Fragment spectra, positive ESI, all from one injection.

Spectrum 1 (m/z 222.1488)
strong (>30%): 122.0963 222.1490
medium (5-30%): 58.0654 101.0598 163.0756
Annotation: The ion is C13H20NO2+. Estimated probability 0.97. Retention 74 s.
Peak formulas, by exact mass: 222.1490: C13H20NO2+ (precursor); 163.0756: C10H11O2+ (loss of C3H9N); 122.0963: C8H12N+; 101.0598: C5H9O2+; 58.0654: C3H8N+

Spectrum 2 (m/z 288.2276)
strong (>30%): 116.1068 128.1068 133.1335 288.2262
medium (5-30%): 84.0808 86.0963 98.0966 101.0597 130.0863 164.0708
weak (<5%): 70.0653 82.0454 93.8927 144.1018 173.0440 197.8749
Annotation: Likely formula C14H29N3O3 ([M+H]+, ion C14H30N3O3+). Likely class: Carboxylic acids and derivatives. Estimated probability 0.93. Retention 42 s.
Peak formulas, by exact mass: 288.2262: C14H30N3O3+ (precursor); 144.1018: C7H14NO2+; 133.1335: C6H17N2O+; 130.0863: C6H12NO2+; 128.1068: C7H14NO+; 116.1068: C6H14NO+; 101.0597: C5H9O2+; 98.0966: C6H12N+; 86.0963: C5H12N+; 84.0808: C5H10N+; 70.0653: C4H8N+

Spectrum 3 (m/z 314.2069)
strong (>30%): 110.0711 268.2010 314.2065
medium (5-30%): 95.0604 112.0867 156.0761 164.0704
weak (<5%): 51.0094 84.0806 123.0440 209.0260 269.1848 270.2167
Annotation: The ion is C15H28N3O4+. Estimated probability 0.99. Retention 62 s.
Peak formulas, by exact mass: 314.2065: C15H28N3O4+ (precursor); 270.2167: C14H28N3O2+ (loss of CO2); 269.1848: C14H25N2O3+ (loss of CH3NO); 268.2010: C14H26N3O2+ (loss of CH2O2); 164.0704: C9H10NO2+; 156.0761: C6H10N3O2+; 123.0440: C7H7O2+; 112.0867: C5H10N3+; 110.0711: C5H8N3+; 95.0604: C5H7N2+; 84.0806: C5H10N+

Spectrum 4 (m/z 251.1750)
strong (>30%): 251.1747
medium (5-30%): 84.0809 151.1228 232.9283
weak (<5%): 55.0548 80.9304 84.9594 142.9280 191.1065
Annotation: The ion is C14H23N2O2+. Estimated probability 0.98. Retention 120 s.
Peak formulas, by exact mass: 251.1747: C14H23N2O2+ (precursor); 191.1065: C12H15O2+ (loss of C2H8N2); 151.1228: C9H15N2+; 84.0809: C5H10N+; 55.0548: C4H7+

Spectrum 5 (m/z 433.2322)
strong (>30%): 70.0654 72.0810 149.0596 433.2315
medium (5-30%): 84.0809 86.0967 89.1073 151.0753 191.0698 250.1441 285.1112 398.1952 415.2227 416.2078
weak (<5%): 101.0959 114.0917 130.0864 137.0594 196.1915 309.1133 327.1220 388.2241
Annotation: The ion is C23H33N2O6+. Estimated probability 0.99. Retention 143 s.
Peak formulas, by exact mass: 433.2315: C23H33N2O6+ (precursor); 416.2078: C23H30NO6+ (loss of NH3); 415.2227: C23H31N2O5+ (loss of H2O); 398.1952: C23H28NO5+ (loss of H2O + NH3); 285.1112: C17H17O4+; 250.1441: C14H20NO3+; 191.0698: C11H11O3+; 151.0753: C9H11O2+; 149.0596: C9H9O2+; 137.0594: C8H9O2+; 114.0917: C6H12NO+; 89.1073: C4H13N2+; 86.0967: C5H12N+; 84.0809: C5H10N+; 72.0810: C4H10N+; 70.0654: C4H8N+

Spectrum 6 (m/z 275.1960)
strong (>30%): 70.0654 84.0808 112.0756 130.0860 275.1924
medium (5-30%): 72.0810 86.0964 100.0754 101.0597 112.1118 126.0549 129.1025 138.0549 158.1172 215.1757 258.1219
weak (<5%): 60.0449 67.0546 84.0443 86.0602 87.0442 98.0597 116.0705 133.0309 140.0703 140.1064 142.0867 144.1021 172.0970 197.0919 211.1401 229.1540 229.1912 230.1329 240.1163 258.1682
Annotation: Likely formula C13H26N2O4 ([M+H]+, ion C13H27N2O4+). Likely class: Carboxylic acids and derivatives. Estimated probability 0.85. Retention 32 s.
Peak formulas, by exact mass: 215.1757: C11H23N2O2+ (loss of C2H4O2); 172.0970: C8H14NO3+; 158.1172: C8H16NO2+; 138.0549: C7H8NO2+; 130.0860: C6H12NO2+; 129.1025: C6H13N2O+; 126.0549: C6H8NO2+; 116.0705: C5H10NO2+; 112.1118: C7H14N+; 112.0756: C6H10NO+; 101.0597: C5H9O2+; 100.0754: C5H10NO+; 86.0964: C5H12N+; 84.0808: C5H10N+; 72.0810: C4H10N+; 70.0654: C4H8N+

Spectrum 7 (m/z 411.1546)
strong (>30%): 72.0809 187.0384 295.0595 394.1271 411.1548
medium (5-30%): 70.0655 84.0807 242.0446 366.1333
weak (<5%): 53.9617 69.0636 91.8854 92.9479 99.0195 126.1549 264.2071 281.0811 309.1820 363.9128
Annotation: Formula only (level 4): ion C22H23N2O6+; adduct uncertain. Retention 129 s.
Peak formulas, by exact mass: 411.1548: C22H23N2O6+ (precursor); 394.1271: C22H20NO6+ (loss of NH3); 366.1333: C21H20NO5+ (loss of CH3NO); 295.0595: C17H11O5+; 242.0446: C13H8NO4+; 187.0384: C11H7O3+; 84.0807: C5H10N+; 72.0809: C4H10N+; 70.0655: C4H8N+

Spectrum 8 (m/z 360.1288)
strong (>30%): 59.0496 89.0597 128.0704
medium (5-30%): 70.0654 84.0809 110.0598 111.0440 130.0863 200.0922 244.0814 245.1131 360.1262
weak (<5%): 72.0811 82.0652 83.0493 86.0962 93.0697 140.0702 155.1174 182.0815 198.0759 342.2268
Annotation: Ion formula probably C15H22NO9+. This ion alone may not settle the call. Estimated probability 0.74. Retention 156 s.
Peak formulas, by exact mass: 360.1262: C15H22NO9+ (precursor); 244.0814: C10H14NO6+; 200.0922: C9H14NO4+; 130.0863: C6H12NO2+; 128.0704: C6H10NO2+; 111.0440: C6H7O2+; 110.0598: C6H8NO+; 89.0597: C4H9O2+; 84.0809: C5H10N+; 70.0654: C4H8N+; 59.0496: C3H7O+

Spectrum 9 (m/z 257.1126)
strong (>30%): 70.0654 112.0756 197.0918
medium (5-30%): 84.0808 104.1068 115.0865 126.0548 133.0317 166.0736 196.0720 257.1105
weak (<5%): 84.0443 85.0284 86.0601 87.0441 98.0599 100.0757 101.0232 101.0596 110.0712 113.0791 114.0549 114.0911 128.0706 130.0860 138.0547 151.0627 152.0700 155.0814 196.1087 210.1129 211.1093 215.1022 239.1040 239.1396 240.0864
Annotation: The ion is C11H17N2O5+. Estimated probability 0.92. Retention 25 s.
Peak formulas, by exact mass: 257.1105: C11H17N2O5+ (precursor); 197.0918: C9H13N2O3+ (loss of C2H4O2); 138.0547: C7H8NO2+; 126.0548: C6H8NO2+; 115.0865: C5H11N2O+; 112.0756: C6H10NO+; 104.1068: C5H14NO+; 84.0808: C5H10N+; 70.0654: C4H8N+

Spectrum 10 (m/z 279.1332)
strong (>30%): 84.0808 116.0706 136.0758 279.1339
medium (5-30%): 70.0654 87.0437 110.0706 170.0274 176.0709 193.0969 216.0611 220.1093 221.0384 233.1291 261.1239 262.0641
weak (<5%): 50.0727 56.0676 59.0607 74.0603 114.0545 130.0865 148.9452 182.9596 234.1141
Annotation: Likely formula C14H18N2O4 ([M+H]+, ion C14H19N2O4+). Likely class: Carboxylic acids and derivatives. Estimated probability 0.98. Retention 37 s.
Peak formulas, by exact mass: 279.1339: C14H19N2O4+ (precursor); 261.1239: C14H17N2O3+ (loss of H2O); 233.1291: C13H17N2O2+ (loss of CH2O2); 220.1093: C13H16O3+•; 193.0969: C10H13N2O2+ (loss of C4H6O2); 176.0709: C10H10NO2+; 136.0758: C8H10NO+; 130.0865: C6H12NO2+; 116.0706: C5H10NO2+; 114.0545: C5H8NO2+; 87.0437: C4H7O2+; 84.0808: C5H10N+; 74.0603: C3H8NO+; 70.0654: C4H8N+; 59.0607: C2H7N2+
Chance of each structure for C14H18N2O4 [M+H]+: tyrosyl-proline, NC(Cc1ccc(O)cc1)C(=O)N1CCCC1C(=O)O: 27%; none of these: 73%

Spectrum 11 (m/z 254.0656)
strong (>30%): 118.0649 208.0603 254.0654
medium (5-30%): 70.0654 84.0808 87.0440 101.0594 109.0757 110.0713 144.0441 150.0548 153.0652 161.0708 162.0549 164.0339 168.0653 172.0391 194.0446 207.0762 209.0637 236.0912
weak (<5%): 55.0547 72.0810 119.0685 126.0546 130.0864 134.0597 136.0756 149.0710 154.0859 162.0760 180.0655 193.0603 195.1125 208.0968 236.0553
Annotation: Likely formula C11H11NO6 ([M+H]+, ion C11H12NO6+). Estimated probability 0.89. Retention 24 s.
Peak formulas, by exact mass: 254.0654: C11H12NO6+ (precursor); 236.0553: C11H10NO5+ (loss of H2O); 208.0603: C10H10NO4+ (loss of CH2O2); 194.0446: C9H8NO4+ (loss of C2H4O2); 172.0391: C10H6NO2+ (loss of CH6O4); 168.0653: C8H10NO3+ (loss of C3H2O3); 164.0339: C8H6NO3+ (loss of C3H6O3); 162.0549: C9H8NO2+ (loss of C2H4O4); 150.0548: C8H8NO2+; 144.0441: C9H6NO+; 118.0649: C8H8N+; 101.0594: C5H9O2+; 87.0440: C4H7O2+; 70.0654: C4H8N+

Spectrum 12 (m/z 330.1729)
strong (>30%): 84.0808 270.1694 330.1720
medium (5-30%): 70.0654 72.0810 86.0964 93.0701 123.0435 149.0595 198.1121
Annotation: Formula C16H27NO4S ([M+H]+), rings plus double bonds: 4. No structure assigned. Retention 153 s.
Peak formulas, by exact mass: 330.1720: C16H28NO4S+ (precursor); 270.1694: C14H24NO4+ (loss of C2H4S); 198.1121: C10H16NO3+; 149.0595: C9H9O2+; 123.0435: C7H7O2+; 93.0701: C7H9+; 86.0964: C5H12N+; 84.0808: C5H10N+; 72.0810: C4H10N+; 70.0654: C4H8N+

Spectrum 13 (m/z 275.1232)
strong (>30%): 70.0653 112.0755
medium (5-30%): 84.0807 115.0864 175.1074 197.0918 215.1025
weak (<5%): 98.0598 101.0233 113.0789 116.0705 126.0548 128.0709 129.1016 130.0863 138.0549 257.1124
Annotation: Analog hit: 2,5-Bis(acetylamino)pentanoic acid | CC(=O)NCCCC(NC(C)=O)C(=O)O | [M+H]+ | delta +58.0055 | +C2H2O2. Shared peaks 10, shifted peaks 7. So [M+H]+ of C11H18N2O6. The formula is firmer than the structure. Retention 24 s.
Peak formulas, by exact mass: 257.1124: C11H17N2O5+ (loss of H2O); 215.1025: C9H15N2O4+ (loss of C2H4O2); 197.0918: C9H13N2O3+ (loss of C2H6O3); 175.1074: C7H15N2O3+; 130.0863: C6H12NO2+; 129.1016: C6H13N2O+; 128.0709: C6H10NO2+; 116.0705: C5H10NO2+; 115.0864: C5H11N2O+; 112.0755: C6H10NO+; 98.0598: C5H8NO+; 70.0653: C4H8N+

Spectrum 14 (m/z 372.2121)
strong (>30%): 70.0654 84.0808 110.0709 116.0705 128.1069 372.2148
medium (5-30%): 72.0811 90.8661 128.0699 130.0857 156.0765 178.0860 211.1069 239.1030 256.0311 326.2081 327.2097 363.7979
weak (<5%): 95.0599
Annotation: The ion is C17H30N3O6+. Likely class: Carboxylic acids and derivatives. Estimated probability 0.95. Retention 36 s.
Peak formulas, by exact mass: 372.2148: C17H30N3O6+ (precursor); 326.2081: C16H28N3O4+ (loss of CH2O2); 239.1030: C11H15N2O4+; 211.1069: C10H15N2O3+; 178.0860: C10H12NO2+; 156.0765: C6H10N3O2+; 130.0857: C6H12NO2+; 128.1069: C7H14NO+; 128.0699: C6H10NO2+; 116.0705: C5H10NO2+; 110.0709: C5H8N3+; 95.0599: C5H7N2+; 84.0808: C5H10N+; 72.0811: C4H10N+; 70.0654: C4H8N+

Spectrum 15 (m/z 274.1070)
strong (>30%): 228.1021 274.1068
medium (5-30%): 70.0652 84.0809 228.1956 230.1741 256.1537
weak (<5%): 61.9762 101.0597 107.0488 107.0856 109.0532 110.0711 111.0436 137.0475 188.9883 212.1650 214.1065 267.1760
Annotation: The ion is C15H16NO4+. Estimated probability 0.99. Retention 160 s.
Peak formulas, by exact mass: 274.1068: C15H16NO4+ (precursor); 228.1021: C14H14NO2+ (loss of CH2O2); 111.0436: C6H7O2+; 107.0856: C8H11+; 107.0488: C7H7O+; 101.0597: C5H9O2+; 84.0809: C5H10N+; 70.0652: C4H8N+
Chance of each structure for C15H15NO4 [M+H]+: 2-[(1,4-dioxonaphthalen-2-yl)amino]-3-methylbutanoic acid, CC(C)C(NC1=CC(=O)c2ccccc2C1=O)C(=O)O: 8%; Cc1cc(O)cc(=O)n1C(Cc1ccccc1)C(=O)O: 4%; none of these: 88%

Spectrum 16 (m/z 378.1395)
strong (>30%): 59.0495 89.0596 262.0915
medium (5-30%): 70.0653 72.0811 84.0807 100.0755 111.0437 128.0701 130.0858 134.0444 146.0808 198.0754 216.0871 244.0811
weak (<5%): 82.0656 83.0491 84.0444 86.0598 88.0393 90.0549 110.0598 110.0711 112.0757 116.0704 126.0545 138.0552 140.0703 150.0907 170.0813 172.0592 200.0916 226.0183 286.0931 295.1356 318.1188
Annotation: The ion is C15H24NO10+. Likely class: Carboxylic acids and derivatives. Estimated probability 0.92. Retention 25 s.
Peak formulas, by exact mass: 262.0915: C10H16NO7+; 244.0811: C10H14NO6+; 216.0871: C9H14NO5+; 200.0916: C9H14NO4+; 198.0754: C9H12NO4+; 146.0808: C6H12NO3+; 134.0444: C4H8NO4+; 130.0858: C6H12NO2+; 128.0701: C6H10NO2+; 126.0545: C6H8NO2+; 116.0704: C5H10NO2+; 111.0437: C6H7O2+; 110.0598: C6H8NO+; 100.0755: C5H10NO+; 89.0596: C4H9O2+; 88.0393: C3H6NO2+; 84.0807: C5H10N+; 83.0491: C5H7O+; 72.0811: C4H10N+; 70.0653: C4H8N+; 59.0495: C3H7O+

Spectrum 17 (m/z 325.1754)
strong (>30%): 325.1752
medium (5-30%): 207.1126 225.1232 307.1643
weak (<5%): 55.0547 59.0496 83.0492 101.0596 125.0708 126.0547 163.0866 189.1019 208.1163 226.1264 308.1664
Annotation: Ion formula probably C16H25N2O5+. Estimated probability 0.80. Retention 145 s.
Peak formulas, by exact mass: 325.1752: C16H25N2O5+ (precursor); 307.1643: C16H23N2O4+ (loss of H2O); 225.1232: C11H17N2O3+; 207.1126: C11H15N2O2+; 189.1019: C11H13N2O+; 163.0866: C9H11N2O+; 126.0547: C6H8NO2+; 125.0708: C6H9N2O+; 101.0596: C5H9O2+; 83.0492: C5H7O+; 59.0496: C3H7O+; 55.0547: C4H7+

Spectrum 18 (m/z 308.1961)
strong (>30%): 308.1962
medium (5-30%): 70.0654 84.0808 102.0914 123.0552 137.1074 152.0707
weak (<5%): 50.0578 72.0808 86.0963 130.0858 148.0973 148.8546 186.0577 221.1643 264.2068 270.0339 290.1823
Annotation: Ion formula probably C16H26N3O3+. Estimated probability 0.66. Retention 40 s.
Peak formulas, by exact mass: 308.1962: C16H26N3O3+ (precursor); 264.2068: C15H26N3O+ (loss of CO2); 221.1643: C13H21N2O+ (loss of C3H5NO2); 152.0707: C8H10NO2+; 148.0973: C6H14NO3+; 137.1074: C8H13N2+; 130.0858: C6H12NO2+; 123.0552: C6H7N2O+; 102.0914: C5H12NO+; 86.0963: C5H12N+; 84.0808: C5H10N+; 72.0808: C4H10N+; 70.0654: C4H8N+

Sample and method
Source: Mus musculus
Mass spectrometer: Q Exactive
Study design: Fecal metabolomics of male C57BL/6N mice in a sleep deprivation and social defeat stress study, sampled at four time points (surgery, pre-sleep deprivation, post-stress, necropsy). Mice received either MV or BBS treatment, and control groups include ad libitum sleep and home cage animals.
Sleep: ad libitum
Latitude and longitude as deposited: 42.06 N, 87.67 W
Material: stool
Treatment: MV
Time: pre sleep deprivation
Strain: C57BL/6N
Extract: methanol-water (1:1)
Method: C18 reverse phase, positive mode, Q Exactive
Data set: ONR Primary - Stool
Repository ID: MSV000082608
